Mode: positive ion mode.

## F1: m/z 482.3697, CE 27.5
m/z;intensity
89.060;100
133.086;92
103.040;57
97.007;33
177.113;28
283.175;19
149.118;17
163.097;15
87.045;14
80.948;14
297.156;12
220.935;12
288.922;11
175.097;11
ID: Ion C24H52NO8+, likely [M+NH4]+ of C24H48O8; structure open. Class: Carboxylic acids and derivatives. It comes off at 2.0 min.
Structure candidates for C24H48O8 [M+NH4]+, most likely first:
  3,6,9,12,15,18-Hexaoxatriacontanoic acid, CCCCCCCCCCCCOCCOCCOCCOCCOCCOCC(=O)O 0.16
  CCCCCCCCCCCCOC(=O)COCCOCCOCCOCCOCCO (in silico) 0.08
  not listed 0.76
Fragment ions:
  87.045 C4H7O2+
  89.060 C4H9O2+
  103.040 C4H7O3+
  133.086 C6H13O3+
  149.118 C7H17O3+
  163.097 C7H15O4+
  175.097 C8H15O4+
  177.113 C8H17O4+
  297.156 C12H25O8+

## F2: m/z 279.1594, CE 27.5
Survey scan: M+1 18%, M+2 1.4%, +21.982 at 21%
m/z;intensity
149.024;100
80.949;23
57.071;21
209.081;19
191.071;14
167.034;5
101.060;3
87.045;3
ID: Ion C16H23O4+, likely [M+H]+ of C16H22O4; structure open. Class: Benzene and substituted derivatives. It comes off at 2.0 min.
Structure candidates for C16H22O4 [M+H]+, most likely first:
  2-O-pentan-2-yl 1-O-propyl benzene-1,2-dicarboxylate, CCCOC(=O)c1ccccc1C(=O)OC(C)CCC 0.06
  Dibutyl phthalate, CCCCOC(=O)c1ccccc1C(=O)OCCCC 0.04
  Diisobutyl phthalate, CC(C)COC(=O)c1ccccc1C(=O)OCC(C)C 0.03
  not listed 0.87
Fragment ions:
  57.071 C4H9+
  149.024 C8H5O3+
  167.034 C8H7O4+
  191.071 C11H11O3+ (C5H12O lost)
  209.081 C11H13O4+ (C5H10 lost)

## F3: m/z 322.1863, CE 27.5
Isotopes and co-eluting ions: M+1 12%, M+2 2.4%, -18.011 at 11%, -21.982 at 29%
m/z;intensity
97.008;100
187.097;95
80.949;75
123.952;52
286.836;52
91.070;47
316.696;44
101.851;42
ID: Unknown. It comes off at 2.0 min.

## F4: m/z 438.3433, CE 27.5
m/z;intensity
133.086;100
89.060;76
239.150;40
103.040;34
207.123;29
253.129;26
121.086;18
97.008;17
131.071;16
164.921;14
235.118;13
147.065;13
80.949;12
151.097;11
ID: Ion C22H48NO7+, likely [M+NH4]+ of C22H44O7; structure open. Class: Carboxylic acids and derivatives. It comes off at 2.0 min.
Structure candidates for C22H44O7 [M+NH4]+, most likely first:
  3,6,9,12,15-Pentaoxaheptacosanoicacid, CCCCCCCCCCCCOCCOCCOCCOCCOCC(=O)O 0.15
  CCCCCCCCCCCCOC(=O)COCCOCCOCCOCCO (in silico) 0.04
  not listed 0.81
Fragment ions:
  89.060 C4H9O2+
  103.040 C4H7O3+
  121.086 C5H13O3+
  131.071 C6H11O3+
  133.086 C6H13O3+
  147.065 C6H11O4+
  151.097 C6H15O4+
  207.123 C9H19O5+
  235.118 C10H19O6+
  239.150 C10H23O6+
  253.129 C10H21O7+

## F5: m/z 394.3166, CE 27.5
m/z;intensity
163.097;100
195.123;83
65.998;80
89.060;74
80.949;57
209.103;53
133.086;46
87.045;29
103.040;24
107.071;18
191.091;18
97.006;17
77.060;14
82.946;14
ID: Composition C20H44NO6+; not identified further. It comes off at 2.1 min.
Fragment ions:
  77.060 C3H9O2+
  87.045 C4H7O2+
  89.060 C4H9O2+
  103.040 C4H7O3+
  107.071 C4H11O3+
  133.086 C6H13O3+
  163.097 C7H15O4+
  191.091 C8H15O5+
  195.123 C8H19O5+
  209.103 C8H17O6+

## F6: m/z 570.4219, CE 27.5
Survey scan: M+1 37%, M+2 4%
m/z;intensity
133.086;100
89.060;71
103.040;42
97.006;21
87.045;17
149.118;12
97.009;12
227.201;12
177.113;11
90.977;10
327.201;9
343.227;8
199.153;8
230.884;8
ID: Ion C28H60NO10+, likely [M+NH4]+ of C28H56O10; structure open. Class: Carboxylic acids and derivatives. It comes off at 2.1 min.
Structure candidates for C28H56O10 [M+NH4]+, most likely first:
  CCCCCCCCCCCCOC(=O)COCCOCCOCCOCCOCCOCCOCCO (in silico) 0.12
  CCCCCCCCCCCCOCCOCCOCCOCCOCCOCCOCCOCC(=O)O 0.05
  not listed 0.83
Fragment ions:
  87.045 C4H7O2+
  89.060 C4H9O2+
  103.040 C4H7O3+
  133.086 C6H13O3+
  149.118 C7H17O3+
  177.113 C8H17O4+
  227.201 C14H27O2+

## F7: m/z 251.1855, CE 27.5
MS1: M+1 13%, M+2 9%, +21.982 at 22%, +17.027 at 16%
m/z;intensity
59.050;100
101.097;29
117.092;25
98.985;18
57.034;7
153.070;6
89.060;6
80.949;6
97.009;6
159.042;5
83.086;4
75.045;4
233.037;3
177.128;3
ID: Ion C12H27O5+, likely [M+H]+ of C12H26O5; structure open. It comes off at 2.1 min.
Structure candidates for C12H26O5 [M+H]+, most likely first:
  Tetrapropylene glycol, CC(O)COC(C)COC(C)COC(C)CO 0.31
  1-[2-[2-(2-hydroxypropoxy)propoxy]propoxy]propan-2-ol, CC(O)COCC(C)OCC(C)OCC(C)O 0.06
  3-[3-[3-(3-hydroxypropoxy)propoxy]propoxy]propan-1-ol, OCCCOCCCOCCCOCCCO 0.05
  CC(O)COC(C)COCC(C)OCC(C)O 0.03
  not listed 0.55
Fragment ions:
  57.034 C3H5O+
  59.050 C3H7O+
  89.060 C4H9O2+
  101.097 C6H13O+
  117.092 C6H13O2+

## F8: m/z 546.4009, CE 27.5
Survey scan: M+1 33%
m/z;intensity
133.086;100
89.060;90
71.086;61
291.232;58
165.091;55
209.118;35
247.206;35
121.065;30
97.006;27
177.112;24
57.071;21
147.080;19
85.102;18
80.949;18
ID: Ion C29H56NO8+, likely [M+NH4]+ of C29H52O8; structure open. Class: Phenol ethers. It comes off at 2.2 min.
Structure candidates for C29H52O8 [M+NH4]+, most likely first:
  CCCCCCCCCc1ccc(OCCOCCOCCOCCOCCOCCOCCO)cc1 0.49
  CCCCCCC(C)(C)c1ccc(OCCOCCOCCOCCOCCOCCOCCO)cc1 0.06
  CCC(C)CCC(CC)c1ccc(OCCOCCOCCOCCOCCOCCOCCO)cc1 0.05
  CC(C)CCCCCCc1ccc(OCCOCCOCCOCCOCCOCCOCCO)cc1 0.03
  not listed 0.37
Fragment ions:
  57.071 C4H9+
  71.086 C5H11+
  85.102 C6H13+
  121.065 C8H9O+
  147.080 C10H11O+
  165.091 C10H13O2+
  209.118 C12H17O3+
  247.206 C17H27O+
  291.232 C19H31O2+

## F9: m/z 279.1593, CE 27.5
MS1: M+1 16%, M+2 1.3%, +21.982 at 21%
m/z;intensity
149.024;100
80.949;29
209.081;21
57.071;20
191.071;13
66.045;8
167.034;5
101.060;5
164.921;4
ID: Ion C16H23O4+, likely [M+H]+ of C16H22O4; structure open. Class: Benzene and substituted derivatives. It comes off at 2.2 min.
Structure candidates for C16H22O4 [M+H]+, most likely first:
  2-O-pentan-2-yl 1-O-propyl benzene-1,2-dicarboxylate, CCCOC(=O)c1ccccc1C(=O)OC(C)CCC 0.05
  Dibutyl phthalate, CCCCOC(=O)c1ccccc1C(=O)OCCCC 0.04
  Diisobutyl phthalate, CC(C)COC(=O)c1ccccc1C(=O)OCC(C)C 0.03
  not listed 0.88
Fragment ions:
  57.071 C4H9+
  101.060 C5H9O2+
  149.024 C8H5O3+
  167.034 C8H7O4+
  191.071 C11H11O3+ (C5H12O lost)
  209.081 C11H13O4+ (C5H10 lost)

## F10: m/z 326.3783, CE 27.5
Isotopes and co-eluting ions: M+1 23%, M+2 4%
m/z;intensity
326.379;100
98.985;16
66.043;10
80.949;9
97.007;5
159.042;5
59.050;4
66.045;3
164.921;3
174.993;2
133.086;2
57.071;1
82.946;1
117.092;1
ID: No annotation. It comes off at 2.2 min.

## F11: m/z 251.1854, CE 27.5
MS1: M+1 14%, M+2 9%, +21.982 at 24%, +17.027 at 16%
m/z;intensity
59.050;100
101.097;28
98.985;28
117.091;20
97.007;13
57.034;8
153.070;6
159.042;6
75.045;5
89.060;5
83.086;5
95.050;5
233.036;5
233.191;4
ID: Ion C12H27O5+, likely [M+H]+ of C12H26O5; structure open. Class: Organooxygen compounds. It comes off at 2.3 min.
Structure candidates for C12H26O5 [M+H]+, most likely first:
  Tetrapropylene glycol, CC(O)COC(C)COC(C)COC(C)CO 0.31
  1-[2-[2-(2-hydroxypropoxy)propoxy]propoxy]propan-2-ol, CC(O)COCC(C)OCC(C)OCC(C)O 0.06
  3-[3-[3-(3-hydroxypropoxy)propoxy]propoxy]propan-1-ol, OCCCOCCCOCCCOCCCO 0.05
  CC(O)COC(C)COCC(C)OCC(C)O 0.03
  not listed 0.55
Fragment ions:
  57.034 C3H5O+
  59.050 C3H7O+
  75.045 C3H7O2+
  83.086 C6H11+
  89.060 C4H9O2+
  95.050 C6H7O+
  101.097 C6H13O+
  117.091 C6H13O2+

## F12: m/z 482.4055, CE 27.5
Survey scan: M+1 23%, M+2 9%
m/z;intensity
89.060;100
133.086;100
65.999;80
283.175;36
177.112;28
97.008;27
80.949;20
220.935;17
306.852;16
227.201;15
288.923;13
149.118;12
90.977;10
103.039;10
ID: Ion C25H56NO7+, likely [M+NH4]+ of C25H52O7; structure open. Class: Organooxygen compounds. It comes off at 2.3 min.
Structure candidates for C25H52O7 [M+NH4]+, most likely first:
  CCCCCCCCCCCCCOCCOCCOCCOCCOCCOCCO 0.23
  not listed 0.77
Fragment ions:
  103.039 C4H7O3+
  149.118 C7H17O3+
  227.201 C14H27O2+
  283.175 C12H27O7+

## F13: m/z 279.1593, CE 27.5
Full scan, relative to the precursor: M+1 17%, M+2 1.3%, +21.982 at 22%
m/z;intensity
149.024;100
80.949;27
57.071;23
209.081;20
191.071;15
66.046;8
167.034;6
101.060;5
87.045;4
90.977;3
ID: Ion C16H23O4+, likely [M+H]+ of C16H22O4; structure open. Class: Benzene and substituted derivatives. It comes off at 2.4 min.
Structure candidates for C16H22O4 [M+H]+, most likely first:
  2-O-pentan-2-yl 1-O-propyl benzene-1,2-dicarboxylate, CCCOC(=O)c1ccccc1C(=O)OC(C)CCC 0.05
  Dibutyl phthalate, CCCCOC(=O)c1ccccc1C(=O)OCCCC 0.04
  Diisobutyl phthalate, CC(C)COC(=O)c1ccccc1C(=O)OCC(C)C 0.03
  not listed 0.88
Fragment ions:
  57.071 C4H9+
  101.060 C5H9O2+
  149.024 C8H5O3+
  167.034 C8H7O4+
  191.071 C11H11O3+ (C5H12O lost)
  209.081 C11H13O4+ (C5H10 lost)

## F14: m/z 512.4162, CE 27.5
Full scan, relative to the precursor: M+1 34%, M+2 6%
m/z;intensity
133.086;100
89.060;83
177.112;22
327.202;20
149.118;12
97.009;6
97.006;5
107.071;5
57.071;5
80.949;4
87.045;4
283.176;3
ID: Ion C26H58NO8+, likely [M+NH4]+ of C26H54O8; structure open. It comes off at 2.4 min.
Structure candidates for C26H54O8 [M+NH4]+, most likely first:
  Dodecylheptaglycol, CCCCCCCCCCCCOCCOCCOCCOCCOCCOCCOCCO 0.32
  CCCCCCCCCCC(C)OCCOCCOCCOCCOCCOCCOCCO (in silico) 0.04
  not listed 0.64
Fragment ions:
  57.071 C4H9+
  89.060 C4H9O2+
  107.071 C4H11O3+
  133.086 C6H13O3+
  149.118 C7H17O3+
  177.112 C8H17O4+
  327.202 C14H31O8+

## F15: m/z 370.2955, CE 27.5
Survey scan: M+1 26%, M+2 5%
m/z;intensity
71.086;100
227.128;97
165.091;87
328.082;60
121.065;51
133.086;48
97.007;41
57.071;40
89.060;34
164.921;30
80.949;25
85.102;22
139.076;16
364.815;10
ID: Ion C21H40NO4+, likely [M+NH4]+ of C21H36O4; structure open. It comes off at 2.4 min.
Structure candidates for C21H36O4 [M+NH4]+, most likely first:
  CCCCCCC(C)(C)c1ccc(OCCOCCOCCO)cc1 0.30
  not listed 0.70
Fragment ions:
  57.071 C4H9+
  71.086 C5H11+
  85.102 C6H13+
  121.065 C8H9O+
  139.076 C8H11O2+
  165.091 C10H13O2+
  227.128 C12H19O4+

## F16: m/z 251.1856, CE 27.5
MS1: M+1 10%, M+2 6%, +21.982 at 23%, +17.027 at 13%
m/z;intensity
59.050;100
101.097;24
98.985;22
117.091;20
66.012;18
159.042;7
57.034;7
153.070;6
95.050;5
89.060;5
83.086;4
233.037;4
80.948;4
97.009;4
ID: Ion C12H27O5+, likely [M+H]+ of C12H26O5; structure open. Class: Organooxygen compounds. It comes off at 2.5 min.
Structure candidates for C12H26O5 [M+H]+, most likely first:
  Tetrapropylene glycol, CC(O)COC(C)COC(C)COC(C)CO 0.31
  1-[2-[2-(2-hydroxypropoxy)propoxy]propoxy]propan-2-ol, CC(O)COCC(C)OCC(C)OCC(C)O 0.06
  3-[3-[3-(3-hydroxypropoxy)propoxy]propoxy]propan-1-ol, OCCCOCCCOCCCOCCCO 0.05
  CC(O)COC(C)COCC(C)OCC(C)O 0.03
  not listed 0.55
Fragment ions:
  57.034 C3H5O+
  59.050 C3H7O+
  83.086 C6H11+
  89.060 C4H9O2+
  95.050 C6H7O+
  101.097 C6H13O+
  117.091 C6H13O2+

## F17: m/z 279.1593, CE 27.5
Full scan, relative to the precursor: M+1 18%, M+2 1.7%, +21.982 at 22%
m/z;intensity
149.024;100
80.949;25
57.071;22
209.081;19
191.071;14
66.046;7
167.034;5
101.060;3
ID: Ion C16H23O4+, likely [M+H]+ of C16H22O4; structure open. It comes off at 2.5 min.
Structure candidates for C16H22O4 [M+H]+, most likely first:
  2-O-pentan-2-yl 1-O-propyl benzene-1,2-dicarboxylate, CCCOC(=O)c1ccccc1C(=O)OC(C)CCC 0.06
  Dibutyl phthalate, CCCCOC(=O)c1ccccc1C(=O)OCCCC 0.04
  Diisobutyl phthalate, CC(C)COC(=O)c1ccccc1C(=O)OCC(C)C 0.03
  not listed 0.87
Fragment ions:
  57.071 C4H9+
  149.024 C8H5O3+
  167.034 C8H7O4+
  191.071 C11H11O3+ (C5H12O lost)
  209.081 C11H13O4+ (C5H10 lost)

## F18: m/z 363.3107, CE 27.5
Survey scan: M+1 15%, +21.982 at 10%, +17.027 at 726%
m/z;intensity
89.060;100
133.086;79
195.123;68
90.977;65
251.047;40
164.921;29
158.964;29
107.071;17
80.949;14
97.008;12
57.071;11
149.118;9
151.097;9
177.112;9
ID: Ion C20H43O5+, likely [M+H]+ of C20H42O5; structure open. It comes off at 2.5 min.
Structure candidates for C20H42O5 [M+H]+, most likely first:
  3,6,9,12-Tetraoxatetracosan-1-ol, CCCCCCCCCCCCOCCOCCOCCOCCO 0.30
  2-[2-[2-[2-(3-methylundecoxy)ethoxy]ethoxy]ethoxy]ethanol, CCCCCCCCC(C)CCOCCOCCOCCOCCO 0.03
  2-[2-[2-(2-dodecan-2-yloxyethoxy)ethoxy]ethoxy]ethanol, CCCCCCCCCCC(C)OCCOCCOCCOCCO 0.03
  not listed 0.64
Fragment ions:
  57.071 C4H9+
  107.071 C4H11O3+
  149.118 C7H17O3+
  151.097 C6H15O4+
  195.123 C8H19O5+

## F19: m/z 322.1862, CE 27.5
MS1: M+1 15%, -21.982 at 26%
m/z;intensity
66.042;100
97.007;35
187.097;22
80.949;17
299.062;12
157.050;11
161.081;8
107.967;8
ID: Unassigned. It comes off at 2.6 min.

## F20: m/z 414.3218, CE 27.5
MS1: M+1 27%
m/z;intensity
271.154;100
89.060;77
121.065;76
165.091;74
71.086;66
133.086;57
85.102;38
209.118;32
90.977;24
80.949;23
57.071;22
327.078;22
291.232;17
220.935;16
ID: Composition C23H44NO5+; not identified further. It comes off at 2.7 min.
Fragment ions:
  57.071 C4H9+
  71.086 C5H11+
  85.102 C6H13+
  121.065 C8H9O+
  165.091 C10H13O2+
  209.118 C12H17O3+
  271.154 C14H23O5+

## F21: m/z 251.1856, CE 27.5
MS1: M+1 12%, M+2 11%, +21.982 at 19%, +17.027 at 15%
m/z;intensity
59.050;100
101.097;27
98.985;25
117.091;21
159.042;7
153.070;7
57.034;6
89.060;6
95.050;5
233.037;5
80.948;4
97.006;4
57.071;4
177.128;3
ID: Ion C12H27O5+, likely [M+H]+ of C12H26O5; structure open. Class: Organooxygen compounds. It comes off at 2.7 min.
Structure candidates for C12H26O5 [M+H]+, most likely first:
  Tetrapropylene glycol, CC(O)COC(C)COC(C)COC(C)CO 0.31
  1-[2-[2-(2-hydroxypropoxy)propoxy]propoxy]propan-2-ol, CC(O)COCC(C)OCC(C)OCC(C)O 0.06
  3-[3-[3-(3-hydroxypropoxy)propoxy]propoxy]propan-1-ol, OCCCOCCCOCCCOCCCO 0.05
  CC(O)COC(C)COCC(C)OCC(C)O 0.03
  not listed 0.55
Fragment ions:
  57.034 C3H5O+
  59.050 C3H7O+
  89.060 C4H9O2+
  95.050 C6H7O+
  101.097 C6H13O+
  117.091 C6H13O2+

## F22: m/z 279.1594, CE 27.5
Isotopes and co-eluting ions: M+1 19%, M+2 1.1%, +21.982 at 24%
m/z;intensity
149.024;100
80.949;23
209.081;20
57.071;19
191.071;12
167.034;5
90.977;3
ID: Ion C16H23O4+, likely [M+H]+ of C16H22O4; structure open. Class: Benzene and substituted derivatives. It comes off at 2.7 min.
Structure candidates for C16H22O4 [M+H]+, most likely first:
  2-O-pentan-2-yl 1-O-propyl benzene-1,2-dicarboxylate, CCCOC(=O)c1ccccc1C(=O)OC(C)CCC 0.06
  Dibutyl phthalate, CCCCOC(=O)c1ccccc1C(=O)OCCCC 0.04
  Diisobutyl phthalate, CC(C)COC(=O)c1ccccc1C(=O)OCC(C)C 0.03
  not listed 0.87
Fragment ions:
  57.071 C4H9+
  149.024 C8H5O3+
  167.034 C8H7O4+
  191.071 C11H11O3+ (C5H12O lost)
  209.081 C11H13O4+ (C5H10 lost)

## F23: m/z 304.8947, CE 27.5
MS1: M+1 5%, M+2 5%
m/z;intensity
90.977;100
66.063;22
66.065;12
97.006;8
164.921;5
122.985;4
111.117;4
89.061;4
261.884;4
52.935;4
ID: Unassigned. It comes off at 2.7 min.

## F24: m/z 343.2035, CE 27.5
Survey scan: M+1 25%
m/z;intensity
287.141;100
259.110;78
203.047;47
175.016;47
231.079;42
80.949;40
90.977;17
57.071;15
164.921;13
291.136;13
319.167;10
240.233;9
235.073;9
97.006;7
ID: Ion C18H32O4P+, likely [M+H]+ of C18H31O4P; structure open. It comes off at 2.8 min.
Structure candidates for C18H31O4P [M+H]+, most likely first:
  (2,4-ditert-butylphenyl) diethyl phosphate, CCOP(=O)(OCC)Oc1ccc(C(C)(C)C)cc1C(C)(C)C 0.33
  2,6-ditert-butyl-4-diethoxyphosphorylphenol, CCOP(=O)(OCC)c1cc(C(C)(C)C)c(O)c(C(C)(C)C)c1 0.13
  not listed 0.54
Fragment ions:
  57.071 C4H9+
  175.016 C6H8O4P+
  203.047 C8H12O4P+
  231.079 C10H16O4P+
  259.110 C12H20O4P+ (C6H12 lost)
  287.141 C14H24O4P+ (C4H8 lost)

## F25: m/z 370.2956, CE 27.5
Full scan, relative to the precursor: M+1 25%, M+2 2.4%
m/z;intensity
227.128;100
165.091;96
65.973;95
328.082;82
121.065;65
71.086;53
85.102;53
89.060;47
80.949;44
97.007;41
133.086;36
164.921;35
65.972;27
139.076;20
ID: Ion C21H40NO4+, likely [M+NH4]+ of C21H36O4; structure open. It comes off at 2.8 min.
Structure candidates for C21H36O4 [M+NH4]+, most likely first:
  CCCCCCC(C)(C)c1ccc(OCCOCCOCCO)cc1 0.18
  not listed 0.82
Fragment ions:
  71.086 C5H11+
  85.102 C6H13+
  121.065 C8H9O+
  139.076 C8H11O2+
  165.091 C10H13O2+
  227.128 C12H19O4+

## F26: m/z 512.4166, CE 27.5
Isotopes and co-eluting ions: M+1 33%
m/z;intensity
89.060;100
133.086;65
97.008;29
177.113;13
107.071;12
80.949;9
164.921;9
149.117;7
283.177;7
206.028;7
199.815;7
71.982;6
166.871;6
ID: Ion C26H58NO8+, likely [M+NH4]+ of C26H54O8; structure open. It comes off at 2.8 min.
Structure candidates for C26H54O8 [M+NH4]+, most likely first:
  Dodecylheptaglycol, CCCCCCCCCCCCOCCOCCOCCOCCOCCOCCOCCO 0.32
  CCCCCCCCCCC(C)OCCOCCOCCOCCOCCOCCOCCO (in silico) 0.04
  not listed 0.64
Fragment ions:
  89.060 C4H9O2+
  107.071 C4H11O3+
  133.086 C6H13O3+
  149.117 C7H17O3+
  177.113 C8H17O4+
  283.177 C12H27O7+

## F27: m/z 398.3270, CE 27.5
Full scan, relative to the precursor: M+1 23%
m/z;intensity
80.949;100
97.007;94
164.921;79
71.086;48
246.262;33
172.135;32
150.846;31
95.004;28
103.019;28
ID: Unassigned. It comes off at 2.8 min.

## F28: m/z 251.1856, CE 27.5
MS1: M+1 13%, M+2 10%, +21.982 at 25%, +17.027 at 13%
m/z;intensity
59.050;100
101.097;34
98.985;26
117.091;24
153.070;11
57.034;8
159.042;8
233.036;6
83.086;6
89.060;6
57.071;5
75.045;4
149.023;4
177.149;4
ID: Ion C12H27O5+, likely [M+H]+ of C12H26O5; structure open. It comes off at 2.8 min.
Structure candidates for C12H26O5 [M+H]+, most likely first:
  Tetrapropylene glycol, CC(O)COC(C)COC(C)COC(C)CO 0.31
  1-[2-[2-(2-hydroxypropoxy)propoxy]propoxy]propan-2-ol, CC(O)COCC(C)OCC(C)OCC(C)O 0.06
  3-[3-[3-(3-hydroxypropoxy)propoxy]propoxy]propan-1-ol, OCCCOCCCOCCCOCCCO 0.05
  CC(O)COC(C)COCC(C)OCC(C)O 0.03
  not listed 0.55
Fragment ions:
  57.034 C3H5O+
  57.071 C4H9+
  59.050 C3H7O+
  75.045 C3H7O2+
  83.086 C6H11+
  89.060 C4H9O2+
  101.097 C6H13O+
  117.091 C6H13O2+

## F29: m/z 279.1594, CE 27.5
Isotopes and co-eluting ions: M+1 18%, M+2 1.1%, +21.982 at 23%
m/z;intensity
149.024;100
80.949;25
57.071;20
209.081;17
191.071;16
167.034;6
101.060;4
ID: Ion C16H23O4+, likely [M+H]+ of C16H22O4; structure open. Class: Benzene and substituted derivatives. It comes off at 2.9 min.
Structure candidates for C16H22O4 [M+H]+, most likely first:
  2-O-pentan-2-yl 1-O-propyl benzene-1,2-dicarboxylate, CCCOC(=O)c1ccccc1C(=O)OC(C)CCC 0.06
  Dibutyl phthalate, CCCCOC(=O)c1ccccc1C(=O)OCCCC 0.04
  Diisobutyl phthalate, CC(C)COC(=O)c1ccccc1C(=O)OCC(C)C 0.03
  not listed 0.87
Fragment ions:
  57.071 C4H9+
  149.024 C8H5O3+
  167.034 C8H7O4+
  191.071 C11H11O3+ (C5H12O lost)
  209.081 C11H13O4+ (C5H10 lost)

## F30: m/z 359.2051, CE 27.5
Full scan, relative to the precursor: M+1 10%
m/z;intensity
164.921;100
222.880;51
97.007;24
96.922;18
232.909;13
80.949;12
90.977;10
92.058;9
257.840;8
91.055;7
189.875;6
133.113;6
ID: Unknown. It comes off at 2.9 min.

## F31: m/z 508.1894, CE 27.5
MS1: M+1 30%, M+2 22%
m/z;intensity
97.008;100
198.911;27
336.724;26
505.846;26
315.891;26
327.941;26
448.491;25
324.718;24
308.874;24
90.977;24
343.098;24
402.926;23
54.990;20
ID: No confident match or formula. It comes off at 3.0 min.

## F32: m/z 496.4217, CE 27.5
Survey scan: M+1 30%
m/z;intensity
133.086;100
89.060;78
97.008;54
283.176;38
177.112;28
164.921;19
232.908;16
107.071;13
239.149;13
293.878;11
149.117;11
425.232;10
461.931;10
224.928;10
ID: Ion C26H58NO7+, likely [M+NH4]+ of C26H54O7; structure open. It comes off at 3.0 min.
Structure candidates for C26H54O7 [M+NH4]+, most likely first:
  3,6,9,12,15,18-Hexaoxadotriacontan-1-ol, CCCCCCCCCCCCCCOCCOCCOCCOCCOCCOCCO 0.30
  CCCCCCCCCCCCC(C)OCCOCCOCCOCCOCCOCCO (in silico) 0.05
  not listed 0.65
Fragment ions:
  107.071 C4H11O3+
  149.117 C7H17O3+
  239.149 C10H23O6+
  283.176 C12H27O7+

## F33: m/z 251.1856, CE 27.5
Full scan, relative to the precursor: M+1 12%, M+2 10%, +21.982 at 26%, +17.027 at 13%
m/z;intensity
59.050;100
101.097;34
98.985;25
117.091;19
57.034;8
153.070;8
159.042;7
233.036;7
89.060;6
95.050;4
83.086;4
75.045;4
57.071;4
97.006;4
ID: Ion C12H27O5+, likely [M+H]+ of C12H26O5; structure open. Class: Organooxygen compounds. It comes off at 3.0 min.
Structure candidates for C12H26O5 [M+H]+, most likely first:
  Tetrapropylene glycol, CC(O)COC(C)COC(C)COC(C)CO 0.31
  1-[2-[2-(2-hydroxypropoxy)propoxy]propoxy]propan-2-ol, CC(O)COCC(C)OCC(C)OCC(C)O 0.06
  3-[3-[3-(3-hydroxypropoxy)propoxy]propoxy]propan-1-ol, OCCCOCCCOCCCOCCCO 0.05
  CC(O)COC(C)COCC(C)OCC(C)O 0.03
  not listed 0.55
Fragment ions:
  57.034 C3H5O+
  59.050 C3H7O+
  75.045 C3H7O2+
  83.086 C6H11+
  89.060 C4H9O2+
  95.050 C6H7O+
  101.097 C6H13O+
  117.091 C6H13O2+

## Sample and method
Organism or sample type: Homo sapiens
MS platform: Thermo Q Exactive Orbitrap
Material: Adipocyte spheroids
Time: day 19
Strain: TERT-hWA
Extract: hexane phase
Method: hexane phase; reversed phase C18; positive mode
Treatment: adipogenic differentiation cocktail
Dataset: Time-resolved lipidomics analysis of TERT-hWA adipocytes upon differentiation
